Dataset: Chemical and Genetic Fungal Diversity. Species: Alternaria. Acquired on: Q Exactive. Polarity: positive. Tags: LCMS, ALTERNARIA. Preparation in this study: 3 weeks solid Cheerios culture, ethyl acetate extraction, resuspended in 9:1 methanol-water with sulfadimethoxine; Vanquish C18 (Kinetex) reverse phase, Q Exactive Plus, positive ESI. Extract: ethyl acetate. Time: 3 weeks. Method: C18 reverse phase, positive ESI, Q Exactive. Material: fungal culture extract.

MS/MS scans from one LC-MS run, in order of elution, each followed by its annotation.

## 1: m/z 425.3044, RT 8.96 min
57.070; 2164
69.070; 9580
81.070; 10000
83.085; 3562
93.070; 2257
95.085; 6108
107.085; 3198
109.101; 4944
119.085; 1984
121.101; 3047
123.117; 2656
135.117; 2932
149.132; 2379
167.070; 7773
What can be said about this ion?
No confident match or formula.

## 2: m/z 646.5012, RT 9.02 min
67.054; 171 C5H7+
69.070; 183 C5H9+
81.070; 302 C6H9+
95.085; 349 C7H11+
109.101; 159 C8H13+
225.111; 161 C12H17O4+
307.151; 321 C15H24NaO5+
308.155; 224
337.272; 226 C21H37O3+
367.244; 153 C19H36NaO5+
476.333; 191 C26H47NNaO5+ (loss of C11H22O)
628.490; 1030 C37H67NNaO5+ (loss of H2O)
629.491; 238
646.503; 10000 C37H69NNaO6+ (precursor)
What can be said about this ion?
Ion C37H69NNaO6+, likely [M+Na]+ of C37H69NO6; structure open. (p = 0.96)

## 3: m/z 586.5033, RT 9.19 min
57.069; 1660 C4H9+
67.054; 2324 C5H7+
69.069; 2546 C5H9+
71.085; 2036 C5H11+
81.070; 3044 C6H9+
83.085; 1935 C6H11+
93.070; 1678 C7H9+
95.085; 3069 C7H11+
109.101; 3618 C8H13+
121.101; 1497
173.117; 2446 C9H17O3+
239.237; 1635 C16H31O+
277.216; 10000 C18H29O2+
295.226; 7788 C18H31O3+
Which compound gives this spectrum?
Ion C34H68NO6+, likely [M+NH4]+ of C34H64O6; structure open. Class: Fatty Acyls. (p = 0.93)

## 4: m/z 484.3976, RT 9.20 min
67.054; 1870 C5H7+
74.060; 4014 C3H8NO+
86.060; 977 C4H8NO+
95.085; 1332 C7H11+
109.101; 3008 C8H13+
114.055; 1249 C5H8NO2+
182.154; 1135 C11H20NO+
210.148; 3560 C12H20NO2+
228.159; 6880 C12H22NO3+
366.299; 988 C22H40NO3+ (loss of C6H14O2)
368.278; 2285 C21H38NO4+ (loss of C7H16O)
439.355; 1049
466.388; 3665 C28H52NO4+ (loss of H2O)
484.400; 10000 C28H54NO5+ (precursor)
Which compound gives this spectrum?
Ion C28H54NO5+, likely [M+H]+ of C28H53NO5; structure open. (p = 0.83)

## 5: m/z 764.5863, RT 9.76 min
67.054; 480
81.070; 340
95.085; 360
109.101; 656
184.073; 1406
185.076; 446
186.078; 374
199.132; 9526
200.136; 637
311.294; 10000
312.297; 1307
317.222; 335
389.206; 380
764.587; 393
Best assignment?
No annotation.

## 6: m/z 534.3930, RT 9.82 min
67.054; 431 C5H7+
69.070; 503 C5H9+
81.070; 773 C6H9+
83.085; 438 C6H11+
93.070; 474 C7H9+
95.085; 788 C7H11+
107.085; 474 C8H11+
135.117; 417 C10H15+
198.091; 414 C13H12NO+
498.372; 572 C35H48NO+ (loss of 2 H2O)
506.398; 841 C34H52NO2+ (loss of CO)
516.383; 4138 C35H50NO2+ (loss of H2O)
517.386; 811
534.393; 10000 C35H52NO3+ (precursor)
Which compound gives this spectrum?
Composition C35H52NO3+; not identified further. (p = 0.93)

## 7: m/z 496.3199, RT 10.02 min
69.070; 76 C5H9+
70.025; 59
356.164; 401 C24H22NO2+ (loss of C10H20)
357.167; 69
370.179; 210 C25H24NO2+ (loss of C9H18)
371.184; 66
436.299; 51
438.240; 81
478.312; 50
480.288; 1475 C33H38NO2+ (loss of CH4)
481.295; 1316 C33H39NO2+•
482.300; 173
496.320; 10000 C34H42NO2+ (precursor)
Annotation?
Formula C34H41NO2 ([M+H]+), rings plus double bonds: 15. No structure assigned.

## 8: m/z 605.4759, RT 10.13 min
81.070; 9185 C6H9+
95.085; 10000 C7H11+
107.085; 5415 C8H11+
109.101; 6719 C8H13+
121.101; 5361
123.044; 9878 C7H7O2+
135.117; 4924 C10H15+
191.179; 5225 C14H23+
308.294; 3577
313.216; 4819 C21H29O2+
331.226; 4500 C21H31O3+
349.237; 6367 C21H33O4+
447.418; 3318 C30H55O2+ (loss of C7H10O4)
587.467; 8765 C37H63O5+ (loss of H2O)
Which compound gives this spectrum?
Ion C37H65O6+, likely [M+H]+ of C37H64O6; structure open. Class: Prenol lipids. (p = 0.96)

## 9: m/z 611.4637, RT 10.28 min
81.070; 6826 C6H9+
95.085; 6587 C7H11+
107.085; 4424 C8H11+
109.101; 10000 C8H13+
119.085; 2861 C9H11+
121.101; 3728
123.044; 8628 C7H7O2+
135.117; 3579 C10H15+
191.179; 3137 C14H23+
221.117; 3911 C13H17O3+
313.216; 4080 C21H29O2+
331.226; 5771 C21H31O3+
349.236; 6855 C21H33O4+
611.465; 6348 C37H64NaO5+ (precursor)
Which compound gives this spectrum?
Composition C37H64NaO5+; not identified further. This ion alone may not settle the call. (p = 0.91)

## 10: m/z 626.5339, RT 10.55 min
57.070; 2070 C4H9+
67.054; 2080 C5H7+
69.070; 1289 C5H9+
71.085; 2739 C5H11+
81.070; 3325 C6H9+
83.085; 1398 C6H11+
95.085; 3540 C7H11+
109.101; 2593 C8H13+
261.221; 1703 C18H29O+
279.232; 2017 C18H31O2+
313.273; 10000 C19H37O3+
344.255; 2416
353.268; 3352 C21H37O4+
591.497; 4521 C37H67O5+ (loss of H2O + NH3)
Which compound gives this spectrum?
Ion formula probably C37H72NO6+.

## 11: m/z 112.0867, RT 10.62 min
54.034; 1124 C3H4N+ (loss of C2H6N2)
68.049; 370
69.033; 1144
69.045; 234
70.065; 1497 C4H8N+ (loss of CH2N2)
71.060; 1074 C3H7N2+ (loss of C2H3N)
83.060; 10000 C4H7N2+ (loss of CH3N)
85.076; 373
88.004; 233
95.060; 760 C5H7N2+ (loss of NH3)
96.081; 428
112.087; 7690 C5H10N3+ (precursor)
Which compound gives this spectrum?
Ion C5H10N3+, likely [M+H]+ of C5H9N3; structure open. (p = 0.90)

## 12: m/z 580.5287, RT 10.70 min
62.060; 2654 C2H8NO+
81.070; 937 C6H9+
95.085; 995 C7H11+
184.170; 1072 C11H22NO+
194.117; 747 C11H16NO2+
198.185; 1268 C12H24NO+
250.252; 1083 C17H32N+
262.253; 10000 C18H32N+
263.257; 877
280.264; 1087 C18H34NO+
282.279; 3679 C18H36NO+
298.273; 2468 C18H36NO2+
300.289; 809 C18H38NO2+
544.509; 1267 C36H66NO2+ (loss of 2 H2O)
What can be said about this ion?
Composition C36H70NO4+; not identified further. (p = 1.00)

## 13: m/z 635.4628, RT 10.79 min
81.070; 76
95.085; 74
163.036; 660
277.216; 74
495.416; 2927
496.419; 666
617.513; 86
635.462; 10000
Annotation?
Unassigned.

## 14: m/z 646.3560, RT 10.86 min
57.070; 287
59.061; 7202 C2H7N2+
60.081; 432 C3H10N+
69.070; 312 C5H9+
81.070; 391 C6H9+
83.086; 388 C6H11+
93.070; 308 C7H9+
95.085; 411 C7H11+
107.085; 352 C8H11+
109.101; 297 C8H13+
147.900; 301
283.264; 464 C18H35O2+
521.765; 271
646.358; 10000 C31H53KN5O7+ (precursor)
Best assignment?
Ion C31H53KN5O7+, likely [M+K]+ of C31H53N5O7; structure open. This ion alone may not settle the call. (p = 0.90)

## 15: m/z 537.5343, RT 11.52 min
281.295; 3245 C18H37N2+
282.278; 10000 C18H36NO+
283.282; 1014
299.305; 2976 C18H39N2O+
300.308; 284
537.535; 1223 C34H69N2O2+ (precursor)
What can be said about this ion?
Composition C34H69N2O2+; not identified further. (p = 1.00)

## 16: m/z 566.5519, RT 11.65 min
95.085; 218
156.138; 411 C9H18NO+
170.153; 681 C10H20NO+
184.169; 4377 C11H22NO+
252.268; 930 C17H34N+
264.268; 10000 C18H34N+
265.272; 842
282.278; 1182 C18H36NO+
366.372; 350
530.532; 318
548.539; 1178 C36H70NO2+ (loss of H2O)
566.560; 5674
What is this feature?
Lipid: Cer 18:1;O2/18:0 (C36H71NO3, [M+H]+).
